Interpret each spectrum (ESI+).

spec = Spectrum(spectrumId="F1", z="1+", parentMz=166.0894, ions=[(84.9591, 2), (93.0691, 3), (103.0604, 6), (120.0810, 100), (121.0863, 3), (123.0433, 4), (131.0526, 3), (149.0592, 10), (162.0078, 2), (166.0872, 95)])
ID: Phenylalanine, NC(Cc1ccccc1)C(=O)O; C9H11NO2, [M+H]+. No standard was run. Class: Carboxylic acids and derivatives. Retention 0.8 min.
Peak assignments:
  120.0810 C8H10N+ phenylalanine immonium
  123.0433 C7H7O2+
  149.0592 C9H9O2+
  166.0872 C9H12NO2+ precursor
Possible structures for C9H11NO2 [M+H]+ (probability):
  Phenylalanine, NC(Cc1ccccc1)C(=O)O (92%)
  none of these (8%)

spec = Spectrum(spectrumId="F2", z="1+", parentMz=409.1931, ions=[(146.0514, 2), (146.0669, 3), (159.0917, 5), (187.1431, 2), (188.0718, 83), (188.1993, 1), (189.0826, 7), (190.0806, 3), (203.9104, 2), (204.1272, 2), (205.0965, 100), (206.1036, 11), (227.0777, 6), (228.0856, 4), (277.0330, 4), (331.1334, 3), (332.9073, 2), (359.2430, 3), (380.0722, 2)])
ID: Composition C22H25N4O4+; not identified further. Retention 1.0 min.
Peak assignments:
  159.0917 C10H11N2+
  188.0718 C11H10NO2+
  205.0965 C11H13N2O2+
  227.0777 C8H11N4O4+

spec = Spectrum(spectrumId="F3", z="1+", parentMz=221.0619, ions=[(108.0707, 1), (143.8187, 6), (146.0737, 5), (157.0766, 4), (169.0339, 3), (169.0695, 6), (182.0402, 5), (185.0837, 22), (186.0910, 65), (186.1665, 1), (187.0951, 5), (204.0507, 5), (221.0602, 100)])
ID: C10H10ClN4+; most likely C10H9ClN4 as [M+H]+. No structure assigned. Retention 1.2 min.
Peak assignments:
  146.0737 C8H8N3+
  157.0766 C10H9N2+
  185.0837 C10H9N4+
  221.0602 C10H10ClN4+ precursor
Possible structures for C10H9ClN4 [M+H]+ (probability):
  4-N-(6-chloropyridazin-3-yl)benzene-1,4-diamine, Nc1ccc(Nc2ccc(Cl)nn2)cc1 (29%)
  4-N-(5-chloropyrimidin-2-yl)benzene-1,4-diamine, Nc1ccc(Nc2ncc(Cl)cn2)cc1 (4%)
  Nc1ccc(Nc2nccc(Cl)n2)cc1 (in silico) (3%)
  none of these (64%)

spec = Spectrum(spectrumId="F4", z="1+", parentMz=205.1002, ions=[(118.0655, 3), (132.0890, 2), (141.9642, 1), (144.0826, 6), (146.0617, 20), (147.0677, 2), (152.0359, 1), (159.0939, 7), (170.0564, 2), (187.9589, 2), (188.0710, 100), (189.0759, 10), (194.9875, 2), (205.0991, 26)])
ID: Composition C11H13N2O2+; not identified further. Retention 1.3 min.
Peak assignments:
  144.0826 C10H10N+
  146.0617 C9H8NO+
  159.0939 C10H11N2+
  188.0710 C11H10NO2+
  205.0991 C11H13N2O2+ precursor

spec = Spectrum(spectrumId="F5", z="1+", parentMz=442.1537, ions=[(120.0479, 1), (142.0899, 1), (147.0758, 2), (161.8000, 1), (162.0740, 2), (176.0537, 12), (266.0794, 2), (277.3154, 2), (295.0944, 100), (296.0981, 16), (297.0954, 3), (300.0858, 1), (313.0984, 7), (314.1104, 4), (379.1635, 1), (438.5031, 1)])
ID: folic acid, Nc1nc(=O)c2nc(CNc3ccc(C(=O)NC(CCC(=O)O)C(=O)O)cc3)cnc2[nH]1; C19H19N7O6, [M+H]+. No standard was run. Retention 2.1 min.
Possible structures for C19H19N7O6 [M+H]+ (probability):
  folic acid, Nc1nc(=O)c2nc(CNc3ccc(C(=O)NC(CCC(=O)O)C(=O)O)cc3)cnc2[nH]1 (95%)
  none of these (5%)

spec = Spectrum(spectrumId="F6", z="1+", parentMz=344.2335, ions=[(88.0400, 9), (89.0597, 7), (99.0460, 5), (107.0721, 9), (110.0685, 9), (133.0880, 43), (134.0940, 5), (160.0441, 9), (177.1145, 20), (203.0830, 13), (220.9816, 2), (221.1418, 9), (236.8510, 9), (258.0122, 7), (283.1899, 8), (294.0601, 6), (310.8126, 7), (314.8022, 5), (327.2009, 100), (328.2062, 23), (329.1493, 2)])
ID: heptaethylene glycol, OCCOCCOCCOCCOCCOCCOCCO; C14H30O8, [M+NH4]+. No standard was run. Retention 2.3 min.
Peak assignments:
  89.0597 C4H9O2+ from *CCOCCO
  99.0460 C5H7O2+
  107.0721 C4H11O3+ from *OCCOCCO
  133.0880 C6H13O3+ from *CCOCCOCCO
  177.1145 C8H17O4+ from *CCOCCOCCOCCO
  327.2009 C14H31O8+
Possible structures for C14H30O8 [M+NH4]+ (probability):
  heptaethylene glycol, OCCOCCOCCOCCOCCOCCOCCO (92%)
  none of these (8%)

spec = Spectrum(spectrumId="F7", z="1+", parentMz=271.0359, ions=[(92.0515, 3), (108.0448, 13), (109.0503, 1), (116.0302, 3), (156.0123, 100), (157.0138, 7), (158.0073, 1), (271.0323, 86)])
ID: sulfamethizole, Cc1nnc(NS(=O)(=O)c2ccc(N)cc2)s1; C9H10N4O2S2, [M+H]+. No standard was run. Retention 2.4 min.
Peak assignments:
  108.0448 C6H6NO+
  156.0123 C6H6NO2S+ from *S(=O)(=O)c1ccc(N)cc1
  271.0323 C9H11N4O2S2+ precursor
Possible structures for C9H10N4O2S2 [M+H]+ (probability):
  sulfamethizole, Cc1nnc(NS(=O)(=O)c2ccc(N)cc2)s1 (94%)
  none of these (6%)

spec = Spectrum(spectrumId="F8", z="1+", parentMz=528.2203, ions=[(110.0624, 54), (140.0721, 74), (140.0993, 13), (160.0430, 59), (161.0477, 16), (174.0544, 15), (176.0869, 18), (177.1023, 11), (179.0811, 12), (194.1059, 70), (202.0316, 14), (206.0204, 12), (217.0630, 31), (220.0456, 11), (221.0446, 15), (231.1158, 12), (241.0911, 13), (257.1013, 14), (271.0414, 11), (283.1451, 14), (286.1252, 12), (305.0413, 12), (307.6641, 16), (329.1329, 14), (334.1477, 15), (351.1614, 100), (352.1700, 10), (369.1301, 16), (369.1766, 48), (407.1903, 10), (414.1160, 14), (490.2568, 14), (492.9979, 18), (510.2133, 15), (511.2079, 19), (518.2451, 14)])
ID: Level 4: C25H27F2N7O4 | [M+H]+. Retention 2.4 min.
Peak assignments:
  110.0624 C3H9FNO2+
  140.0993 C4H12F2N3+
  176.0869 C11H11FN+
  510.2133 C25H26F2N7O3+

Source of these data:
Species: Homo sapiens
Mass spectrometer: maXis
Study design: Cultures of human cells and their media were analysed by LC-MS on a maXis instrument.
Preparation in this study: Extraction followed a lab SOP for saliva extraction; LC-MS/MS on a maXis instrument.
This injection: material: cell culture; method: maXis
Study: Human cell cultures
